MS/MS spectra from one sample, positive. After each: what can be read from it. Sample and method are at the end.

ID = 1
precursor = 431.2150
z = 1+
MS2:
1) 60.045:15 [C2H6NO+]
2) 70.029:10 [C3H4NO+]
3) 70.065:70 [C4H8N+]
4) 72.081:100 [C4H10N+]
5) 74.060:12 [C3H8NO+]
6) 84.045:17 [C4H6NO+]
7) 84.081:45 [C5H10N+]
8) 86.060:21 [C4H8NO+]
9) 86.097:83 [C5H12N+]
10) 102.055:12 [C4H8NO2+]
11) 116.071:76 [C5H10NO2+]
12) 130.051:13 [C5H8NO3+]
13) 132.066:59 [C5H10NO3+]
14) 187.072:22 [C7H11N2O4+]
15) 187.109:12 [C8H15N2O3+]
16) 199.072:13 [C8H11N2O4+]
17) 201.124:26 [C9H17N2O3+]
18) 203.103:38 [C8H15N2O4+]
19) 272.161:10 [C12H22N3O4+]
20) 298.141:29 [C13H20N3O5+]
21) 300.156:16 [C13H22N3O5+]
22) 316.150:27 [C13H22N3O6+]
Assignment: Likely formula C18H30N4O8 ([M+H]+, ion C18H31N4O8+). Observed at 194 s.

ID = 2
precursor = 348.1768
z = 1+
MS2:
1) 56.050:4 [C3H6N+]
2) 60.045:6 [C2H6NO+]
3) 70.065:6 [C4H8N+]
4) 74.060:18 [C3H8NO+]
5) 84.045:5 [C4H6NO+]
6) 84.081:14 [C5H10N+]
7) 86.097:100 [C5H12N+]
8) 88.039:6 [C3H6NO2+]
9) 102.055:6 [C4H8NO2+]
10) 129.066:6 [C5H9N2O2+]
11) 132.102:5 [C6H14NO2+]
12) 171.077:6 [C7H11N2O3+]
13) 189.087:7 [C7H13N2O4+]
14) 201.124:16 [C9H17N2O3+]
15) 215.139:10 [C10H19N2O3+]
16) 217.082:16 [C8H13N2O5+]
17) 219.134:4 [C9H19N2O4+]
18) 225.124:6 [C11H17N2O3+]
19) 243.134:4
20) 247.129:5 [C10H19N2O5+]
21) 303.170:6
22) 330.168:4 [C14H24N3O6+]
Assignment: Likely formula C14H25N3O7 ([M+H]+, ion C14H26N3O7+). Class: Polypeptides. Observed at 194 s.

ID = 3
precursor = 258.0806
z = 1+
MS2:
1) 61.011:12 [C2H5S+]
2) 70.065:4 [C4H8N+]
3) 84.081:2
4) 85.028:2
5) 86.096:3 [C5H12N+]
6) 87.027:7 [C4H7S+]
7) 94.065:2
8) 97.028:2
9) 116.071:2
10) 126.055:20 [C6H8NO2+]
11) 133.032:16 [C5H9O2S+]
12) 136.039:3 [C7H6NO2+]
13) 137.048:2
14) 144.082:2
15) 148.076:2
16) 152.070:3 [C8H10NO2+]
17) 164.071:61 [C9H10NO2+]
18) 165.079:4
19) 210.078:3 [C10H12NO4+]
20) 212.074:9 [C10H14NO2S+]
21) 240.069:2
22) 258.080:100 [precursor]
Assignment: Likely formula C11H15NO4S ([M+H]+, ion C11H16NO4S+). Observed at 195 s.
Chance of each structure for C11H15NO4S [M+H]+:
  CSCCC(C(=O)O)n1ccc(=O)c(O)c1C: 0.18
  CSCCC(C(=O)O)n1c(C)cc(O)cc1=O: 0.07
  CSCCC(Nc1cc(O)cc(O)c1)C(=O)O (in silico): 0.04
  other: 0.71

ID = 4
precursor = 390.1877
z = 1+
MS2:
1) 70.029:15 [C3H4NO+]
2) 70.065:25 [C4H8N+]
3) 72.081:19 [C4H10N+]
4) 74.060:14 [C3H8NO+]
5) 84.045:75 [C4H6NO+]
6) 84.081:31 [C5H10N+]
7) 86.097:92 [C5H12N+]
8) 88.040:28 [C3H6NO2+]
9) 102.055:100 [C4H8NO2+]
10) 110.071:12 [C5H8N3+]
11) 126.055:13 [C6H8NO2+]
12) 130.050:14 [C5H8NO3+]
13) 132.102:14 [C6H14NO2+]
14) 136.040:13 [C7H6NO2+]
15) 137.060:80 [C8H9O2+]
16) 168.066:26 [C8H10NO3+]
17) 172.061:20 [C7H10NO4+]
18) 179.070:35 [C10H11O3+]
19) 215.140:33 [C10H19N2O3+]
20) 231.098:45 [C9H15N2O5+]
21) 243.134:19 [C11H19N2O4+]
22) 259.093:58 [C10H15N2O6+]
Assignment: Likely formula C16H27N3O8 ([M+H]+, ion C16H28N3O8+). Observed at 202 s.

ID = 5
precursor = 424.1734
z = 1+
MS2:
1) 60.045:13 [C2H6NO+]
2) 70.029:15 [C3H4NO+]
3) 70.065:40 [C4H8N+]
4) 84.045:69 [C4H6NO+]
5) 84.081:35 [C5H10N+]
6) 85.029:10 [C4H5O2+]
7) 86.097:20 [C5H12N+]
8) 88.039:25 [C3H6NO2+]
9) 102.055:100 [C4H8NO2+]
10) 120.081:95 [C8H10N+]
11) 130.065:36 [C9H8N+]
12) 136.039:15 [C7H6NO2+]
13) 144.066:10 [C6H10NO3+]
14) 166.087:20 [C9H12NO2+]
15) 168.066:26 [C8H10NO3+]
16) 172.061:27 [C7H10NO4+]
17) 181.049:11 [C9H9O4+]
18) 196.061:13 [C9H10NO4+]
19) 231.097:67
20) 249.124:37 [C13H17N2O3+]
21) 259.093:79 [C10H15N2O6+]
22) 277.120:21 [C14H17N2O4+]
Assignment: Likely formula C19H25N3O8 ([M+H]+, ion C19H26N3O8+). Observed at 206 s.

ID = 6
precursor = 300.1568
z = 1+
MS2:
1) 69.070:15 [C5H9+]
2) 70.029:10 [C3H4NO+]
3) 70.065:38 [C4H8N+]
4) 72.081:16 [C4H10N+]
5) 84.045:53 [C4H6NO+]
6) 84.081:18 [C5H10N+]
7) 86.097:100 [C5H12N+]
8) 89.060:12 [C4H9O2+]
9) 113.071:22 [C5H9N2O+]
10) 116.071:42 [C5H10NO2+]
11) 129.066:14 [C5H9N2O2+]
12) 141.066:23 [C6H9N2O2+]
13) 155.118:13 [C8H15N2O+]
14) 169.061:12 [C7H9N2O3+]
15) 173.093:10 [C7H13N2O3+]
16) 183.113:23 [C9H15N2O2+]
17) 197.129:58 [C10H17N2O2+]
18) 211.107:10 [C10H15N2O3+]
19) 225.124:23 [C11H17N2O3+]
20) 254.150:19 [C12H20N3O3+]
21) 282.145:11 [C13H20N3O4+]
22) 300.156:11 [precursor]
Assignment: The ion is C13H22N3O5+. This ion alone may not settle the call. Observed at 206 s.

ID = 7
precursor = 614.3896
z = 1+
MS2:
1) 56.050:3
2) 60.045:2
3) 70.065:44 [C4H8N+]
4) 72.081:2
5) 84.045:3
6) 84.081:100 [C5H10N+]
7) 86.097:8 [C5H12N+]
8) 101.108:5 [C5H13N2+]
9) 129.103:20 [C6H13N2O+]
10) 147.045:2
11) 152.144:2
12) 153.103:5 [C8H13N2O+]
13) 155.118:4 [C8H15N2O+]
14) 157.098:3
15) 171.113:5 [C8H15N2O2+]
16) 185.093:2
17) 197.165:5 [C11H21N2O+]
18) 215.140:17 [C10H19N2O3+]
19) 224.176:3
20) 382.246:4
21) 400.256:7 [C18H34N5O5+]
22) 614.388:65 [precursor]
Assignment: Likely formula C28H51N7O8 ([M+H]+, ion C28H52N7O8+). Class: Polypeptides. Observed at 208 s.

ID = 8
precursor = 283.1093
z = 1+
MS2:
1) 70.065:3
2) 84.081:9
3) 86.096:2
4) 91.054:2
5) 96.045:15 [C5H6NO+]
6) 115.054:2
7) 117.070:3
8) 118.065:40 [C8H8N+]
9) 134.097:4
10) 142.065:3
11) 143.073:4
12) 144.081:20 [C10H10N+]
13) 146.060:78 [C9H8NO+]
14) 170.061:6 [C11H8NO+]
15) 188.071:100 [C11H10NO2+]
16) 237.123:3
17) 283.105:9 [precursor]
Assignment: The ion is C16H15N2O3+. Observed at 211 s.
Chance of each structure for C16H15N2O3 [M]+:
  O=C(O)C(Cc1c[nH]c2ccccc12)[n+]1cccc(O)c1 (in silico): 0.23
  other: 0.77

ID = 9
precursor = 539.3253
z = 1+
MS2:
1) 59.925:5
2) 70.065:15 [C4H8N+]
3) 72.081:7 [C4H10N+]
4) 84.045:5 [C4H6NO+]
5) 84.081:27 [C5H10N+]
6) 86.097:7 [C5H12N+]
7) 91.054:5 [C7H7+]
8) 98.097:8 [C6H12N+]
9) 110.072:8 [C5H8N3+]
10) 112.112:39 [C7H14N+]
11) 119.049:16 [C8H7O+]
12) 129.139:27 [C7H17N2+]
13) 147.044:64 [C9H7O2+]
14) 151.076:9 [C9H11O2+]
15) 155.118:8 [C8H15N2O+]
16) 163.076:9 [C10H11O2+]
17) 191.071:67 [C11H11O3+]
18) 204.103:10 [C12H14NO2+]
19) 247.145:7 [C14H19N2O2+]
20) 248.129:21 [C14H18NO3+]
21) 319.202:6 [C18H27N2O3+]
22) 539.324:100 [precursor]
Assignment: Likely formula C30H42N4O5 ([M+H]+, ion C30H43N4O5+). Observed at 214 s.

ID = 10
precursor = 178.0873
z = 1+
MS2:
1) 60.045:44 [C2H6NO+]
2) 91.054:100 [C7H7+]
3) 95.049:2
4) 118.037:5
5) 146.032:10
6) 150.055:10 [C8H8NO2+]
7) 178.086:6 [precursor]
Assignment: The ion is C10H12NO2+. Observed at 215 s.

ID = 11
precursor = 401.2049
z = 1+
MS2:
1) 70.065:35 [C4H8N+]
2) 72.081:3
3) 84.081:3
4) 86.097:100 [C5H12N+]
5) 116.071:57 [C5H10NO2+]
6) 145.061:7 [C5H9N2O3+]
7) 173.056:5 [C6H9N2O4+]
8) 229.155:6 [C11H21N2O3+]
9) 241.119:4 [C11H17N2O4+]
10) 258.145:13 [C11H20N3O4+]
11) 286.140:12 [C12H20N3O5+]
Assignment: Likely formula C17H28N4O7 ([M+H]+, ion C17H29N4O7+). Observed at 217 s.

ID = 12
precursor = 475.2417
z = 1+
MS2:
1) 69.070:5 [C5H9+]
2) 70.029:10 [C3H4NO+]
3) 70.065:19 [C4H8N+]
4) 72.081:17 [C4H10N+]
5) 84.045:4 [C4H6NO+]
6) 84.081:14 [C5H10N+]
7) 86.097:100 [C5H12N+]
8) 88.039:8 [C3H6NO2+]
9) 102.055:3
10) 116.071:5 [C5H10NO2+]
11) 132.102:8 [C6H14NO2+]
12) 183.114:4 [C9H15N2O2+]
13) 185.057:4 [C7H9N2O4+]
14) 201.124:14 [C9H17N2O3+]
15) 207.065:3
16) 215.139:4
17) 229.119:11 [C10H17N2O4+]
18) 231.062:3
19) 247.129:23 [C10H19N2O5+]
20) 344.145:9 [C14H22N3O7+]
21) 362.157:9 [C14H24N3O8+]
22) 475.246:16 [precursor]
Assignment: Likely formula C20H34N4O9 ([M+H]+, ion C20H35N4O9+). Observed at 217 s.

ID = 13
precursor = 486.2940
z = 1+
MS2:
1) 60.045:4 [C2H6NO+]
2) 70.065:100 [C4H8N+]
3) 72.081:7 [C4H10N+]
4) 84.045:4
5) 84.081:9 [C5H10N+]
6) 86.097:38 [C5H12N+]
7) 116.071:4
8) 129.102:2
9) 139.087:2
10) 157.098:12 [C7H13N2O2+]
11) 157.134:7 [C8H17N2O+]
12) 167.082:4
13) 169.134:2
14) 185.093:7 [C8H13N2O3+]
15) 185.129:7 [C9H17N2O2+]
16) 215.140:62 [C10H19N2O3+]
17) 272.160:3
18) 284.161:7 [C13H22N3O4+]
19) 302.172:20 [C13H24N3O5+]
20) 468.282:5 [C22H38N5O6+]
Assignment: Likely formula C22H39N5O7 ([M+H]+, ion C22H40N5O7+). Observed at 218 s.
Chance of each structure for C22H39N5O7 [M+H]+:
  CC(C)CC(NC(=O)C(C)N)C(=O)NC(CO)C(=O)N1CCCC1C(=O)NC(C(=O)O)C(C)C (in silico): 0.06
  CC(C)CC(N)C(=O)NC(C)C(=O)NC(CO)C(=O)N1CCCC1C(=O)NC(C(=O)O)C(C)C (in silico): 0.06
  other: 0.88

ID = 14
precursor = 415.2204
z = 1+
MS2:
1) 70.029:7 [C3H4NO+]
2) 70.065:84 [C4H8N+]
3) 72.081:10 [C4H10N+]
4) 84.044:10 [C4H6NO+]
5) 84.081:17 [C5H10N+]
6) 86.097:100 [C5H12N+]
7) 88.039:6 [C3H6NO2+]
8) 102.055:9 [C4H8NO2+]
9) 116.071:57 [C5H10NO2+]
10) 130.050:11 [C5H8NO3+]
11) 141.066:7 [C6H9N2O2+]
12) 143.118:5 [C7H15N2O+]
13) 147.045:5 [C9H7O2+]
14) 159.077:6 [C6H11N2O3+]
15) 169.061:9 [C7H9N2O3+]
16) 173.092:20 [C7H13N2O3+]
17) 187.072:23 [C7H11N2O4+]
18) 201.124:5 [C9H17N2O3+]
19) 215.140:5 [C10H19N2O3+]
20) 229.155:27 [C11H21N2O3+]
21) 272.162:7
22) 300.156:17 [C13H22N3O5+]
Assignment: Likely formula C18H30N4O7 ([M+H]+, ion C18H31N4O7+). Observed at 218 s.

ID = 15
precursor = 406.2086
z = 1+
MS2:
1) 67.055:9 [C5H7+]
2) 70.065:8
3) 71.049:9 [C4H7O+]
4) 79.054:7 [C6H7+]
5) 84.081:14
6) 85.028:15 [C4H5O2+]
7) 85.065:57 [C5H9O+]
8) 86.097:10
9) 93.070:8 [C7H9+]
10) 105.070:9 [C8H9+]
11) 107.086:12 [C8H11+]
12) 111.044:7 [C6H7O2+]
13) 121.065:8 [C8H9O+]
14) 121.101:8 [C9H13+]
15) 131.086:39 [C10H11+]
16) 145.102:17 [C11H13+]
17) 149.096:28 [C10H13O+]
18) 163.112:14 [C11H15O+]
19) 167.107:15 [C10H15O2+]
20) 191.107:38 [C12H15O2+]
21) 209.118:52 [C12H17O3+]
22) 227.128:100 [C12H19O4+]
Assignment: The ion is C18H32NO9+. Observed at 220 s.

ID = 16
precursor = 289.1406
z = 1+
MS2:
1) 60.045:4 [C2H6NO+]
2) 70.029:27 [C3H4NO+]
3) 70.065:5 [C4H8N+]
4) 72.081:3
5) 74.024:5 [C2H4NO2+]
6) 86.097:100 [C5H12N+]
7) 88.039:28 [C3H6NO2+]
8) 99.008:3
9) 112.076:3
10) 116.035:3
11) 127.039:3
12) 130.050:7 [C5H8NO3+]
13) 132.102:27 [C6H14NO2+]
14) 140.071:3
15) 155.118:4 [C8H15N2O+]
16) 158.045:13 [C6H8NO4+]
17) 170.097:4
18) 201.124:13 [C9H17N2O3+]
19) 216.103:3
20) 225.123:4
21) 243.134:5 [C11H19N2O4+]
22) 247.129:6 [C10H19N2O5+]
Assignment: Likely formula C12H20N2O6 ([M+H]+, ion C12H21N2O6+). Observed at 220 s.

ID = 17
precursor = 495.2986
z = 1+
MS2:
1) 58.065:8 [C3H8N+]
2) 70.065:21 [C4H8N+]
3) 72.081:12 [C4H10N+]
4) 84.081:46 [C5H10N+]
5) 86.097:18 [C5H12N+]
6) 98.096:7 [C6H12N+]
7) 100.076:19 [C5H10NO+]
8) 110.072:6 [C5H8N3+]
9) 112.112:28 [C7H14N+]
10) 113.071:6 [C5H9N2O+]
11) 120.081:18 [C8H10N+]
12) 129.139:6 [C7H17N2+]
13) 136.076:5 [C8H10NO+]
14) 155.118:14 [C8H15N2O+]
15) 213.092:6 [C14H13O2+]
16) 225.091:23 [C15H13O2+]
17) 253.086:8 [C16H13O3+]
18) 271.098:7
19) 421.216:5
20) 466.272:8 [C27H36N3O4+]
21) 478.274:6
22) 495.298:100 [precursor]
Assignment: Likely formula C28H38N4O4 ([M+H]+, ion C28H39N4O4+). Observed at 220 s.
Chance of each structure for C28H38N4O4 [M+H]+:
  O=C1CC2NCCCNCCCCN(CCCN1)C(=O)CCc1ccc(O)c(c1)Oc1ccc2cc1 (in silico): 0.17
  O=C1CC2NCCCNCCCCN(CCCN1)C(=O)C(Cc1ccc(O)cc1)c1cc2ccc1O (in silico): 0.03
  other: 0.80

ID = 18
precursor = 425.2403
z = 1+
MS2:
1) 55.055:4 [C4H7+]
2) 69.034:3
3) 70.065:100 [C4H8N+]
4) 72.081:36 [C4H10N+]
5) 84.081:17 [C5H10N+]
6) 85.028:3
7) 86.096:6 [C5H12N+]
8) 99.044:4
9) 116.071:20 [C5H10NO2+]
10) 120.081:4
11) 127.039:3
12) 147.092:41 [C9H11N2+]
13) 189.103:4 [C11H13N2O+]
14) 213.124:90 [C10H17N2O3+]
15) 263.139:3
16) 281.149:6
17) 323.159:3
18) 341.151:2
19) 363.192:7 [C19H27N2O5+]
20) 365.171:12 [C18H25N2O6+]
21) 389.173:5
22) 425.239:6 [precursor]
Assignment: The ion is C20H33N4O6+. Observed at 221 s.

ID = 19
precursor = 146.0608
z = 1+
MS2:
1) 57.034:2 [C3H5O+]
2) 64.928:1
3) 72.081:2
4) 82.065:1
5) 86.060:1
6) 86.097:1
7) 91.054:2 [C7H7+]
8) 98.060:1
9) 100.076:1
10) 116.071:1
11) 118.065:6 [C8H8N+]
12) 119.049:1
13) 121.967:1
14) 123.965:3
15) 128.050:23 [C9H6N+]
16) 128.070:1
17) 129.044:1
18) 146.060:100 [precursor]
Assignment: The ion is C9H8NO+. Observed at 222 s.

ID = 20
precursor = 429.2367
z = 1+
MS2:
1) 55.055:9 [C4H7+]
2) 70.065:74 [C4H8N+]
3) 72.081:100 [C4H10N+]
4) 84.045:11 [C4H6NO+]
5) 84.081:30 [C5H10N+]
6) 86.060:8 [C4H8NO+]
7) 86.097:94 [C5H12N+]
8) 88.040:6 [C3H6NO2+]
9) 102.055:15 [C4H8NO2+]
10) 116.071:89 [C5H10NO2+]
11) 128.071:28 [C6H10NO2+]
12) 141.103:7 [C7H13N2O+]
13) 156.066:7 [C7H10NO3+]
14) 173.092:55 [C7H13N2O3+]
15) 187.108:38 [C8H15N2O3+]
16) 201.087:57 [C8H13N2O4+]
17) 205.082:6 [C7H13N2O5+]
18) 215.103:32 [C9H15N2O4+]
19) 215.139:24 [C10H19N2O3+]
20) 229.155:19 [C11H21N2O3+]
21) 269.150:23 [C13H21N2O4+]
22) 314.172:43 [C14H24N3O5+]
Assignment: Likely formula C19H32N4O7 ([M+H]+, ion C19H33N4O7+). Observed at 223 s.

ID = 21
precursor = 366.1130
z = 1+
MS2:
1) 70.065:6 [C4H8N+]
2) 84.081:11 [C5H10N+]
3) 85.040:6 [C3H5N2O+]
4) 86.097:4
5) 87.027:5 [C4H7S+]
6) 113.035:12 [C4H5N2O2+]
7) 114.038:52 [C5H8NS+]
8) 120.081:8 [C8H10N+]
9) 130.065:2
10) 134.060:3
11) 142.033:3
12) 148.076:9 [C9H10NO+]
13) 160.043:100 [C6H10NO2S+]
14) 160.076:2
15) 161.084:3
16) 174.092:10 [C11H12NO+]
17) 175.097:4
18) 190.123:71 [C12H16NO+]
19) 207.077:6 [C10H11N2O3+]
20) 249.123:2
Assignment: Likely formula C16H19N3O5S ([M+H]+, ion C16H20N3O5S+). Observed at 223 s.
Chance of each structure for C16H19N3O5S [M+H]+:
  amoxicillin diketopiperazine, CC1(C)SC(C2NC(=O)C(c3ccc(O)cc3)NC2=O)NC1C(=O)O: 0.18
  other: 0.82

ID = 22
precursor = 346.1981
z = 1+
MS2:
1) 69.070:2
2) 70.029:3
3) 70.065:2
4) 72.081:26 [C4H10N+]
5) 74.024:11 [C2H4NO2+]
6) 84.081:5 [C5H10N+]
7) 86.097:100 [C5H12N+]
8) 88.039:3
9) 118.086:7 [C5H12NO2+]
10) 127.087:3
11) 141.103:2
12) 155.118:8 [C8H15N2O+]
13) 183.113:2
14) 184.097:4 [C9H14NO3+]
15) 187.108:5 [C8H15N2O3+]
16) 201.124:70 [C9H17N2O3+]
17) 229.119:25 [C10H17N2O4+]
Assignment: Likely formula C15H27N3O6 ([M+H]+, ion C15H28N3O6+). Class: Polypeptides. Observed at 224 s.
Chance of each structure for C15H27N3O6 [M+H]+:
  Ile-Asp-Val, CCC(C)C(N)C(=O)NC(CC(=O)O)C(=O)NC(C(=O)O)C(C)C: 0.48
  Leu-Asp-Val, CC(C)CC(N)C(=O)NC(CC(=O)O)C(=O)NC(C(=O)O)C(C)C: 0.17
  other: 0.35

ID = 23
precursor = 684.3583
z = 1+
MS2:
1) 56.050:6 [C3H6N+]
2) 70.065:93 [C4H8N+]
3) 74.060:38 [C3H8NO+]
4) 84.045:13 [C4H6NO+]
5) 84.081:4
6) 101.071:12 [C4H9N2O+]
7) 116.071:25 [C5H10NO2+]
8) 119.082:10 [C4H11N2O2+]
9) 126.055:4
10) 144.066:7 [C6H10NO3+]
11) 167.082:8 [C8H11N2O2+]
12) 209.092:11 [C10H13N2O3+]
13) 212.103:5 [C9H14N3O3+]
14) 213.124:100 [C10H17N2O3+]
15) 226.119:6 [C10H16N3O3+]
16) 227.103:7 [C10H15N2O4+]
17) 230.114:12 [C9H16N3O4+]
18) 244.130:3
19) 337.150:7
20) 355.162:9
21) 373.172:25
22) 472.241:16 [C20H34N5O8+]
Assignment: Likely formula C30H49N7O11 ([M+H]+, ion C30H50N7O11+). Observed at 225 s.
Chance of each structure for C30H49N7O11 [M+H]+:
  CC(=O)NC(C(=O)NC(C(=O)NC(CCC(N)=O)C(=O)NC(C(=O)N1CCCC1C(=O)N1CCCC1C(=O)O)C(C)C)C(C)O)C(C)O (in silico): 0.20
  other: 0.80

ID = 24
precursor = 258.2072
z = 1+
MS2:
1) 55.055:4 [C4H7+]
2) 58.066:3 [C3H8N+]
3) 67.054:4 [C5H7+]
4) 69.070:3 [C5H9+]
5) 70.065:14 [C4H8N+]
6) 81.070:8 [C6H9+]
7) 84.081:1
8) 85.029:3 [C4H5O2+]
9) 87.026:1
10) 91.054:2
11) 93.070:2 [C7H9+]
12) 95.086:8 [C7H11+]
13) 97.101:1
14) 105.070:3 [C8H9+]
15) 109.102:2 [C8H13+]
16) 121.101:2
17) 133.032:4
18) 222.186:15 [C14H24NO+]
19) 240.196:49 [C14H26NO2+]
20) 240.221:2
21) 241.106:1
22) 258.207:100 [precursor]
Assignment: Likely formula C14H27NO3 ([M+H]+, ion C14H28NO3+). Observed at 227 s.
Chance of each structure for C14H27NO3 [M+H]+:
  CC1NC(CCCCCCCC(=O)O)CCC1O: 0.46
  other: 0.54

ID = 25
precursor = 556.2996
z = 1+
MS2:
1) 55.055:3
2) 56.050:3
3) 70.065:77 [C4H8N+]
4) 72.081:31 [C4H10N+]
5) 74.060:24 [C3H8NO+]
6) 116.071:18 [C5H10NO2+]
7) 126.055:6 [C6H8NO2+]
8) 139.087:2
9) 167.082:7 [C8H11N2O2+]
10) 209.092:10 [C10H13N2O3+]
11) 213.124:100 [C10H17N2O3+]
12) 227.103:9 [C10H15N2O4+]
13) 245.114:4
14) 298.176:2
15) 316.187:3
16) 326.172:8 [C15H24N3O5+]
17) 344.182:5 [C15H26N3O6+]
Assignment: Likely formula C25H41N5O9 ([M+H]+, ion C25H42N5O9+). Observed at 227 s.
Chance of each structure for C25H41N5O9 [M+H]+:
  CC(=O)NC(C(=O)NC(C(=O)NC(C(=O)N1CCCC1C(=O)N1CCCC1C(=O)O)C(C)C)C(C)O)C(C)O (in silico): 0.20
  other: 0.80

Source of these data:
Species: Mus musculus
Acquired on: Q Exactive
Method: Q Exactive
Strain: C57BL/6J
Material: feces
Dataset: Hyperglycemic Gut Antibiotic Resilience
Keywords: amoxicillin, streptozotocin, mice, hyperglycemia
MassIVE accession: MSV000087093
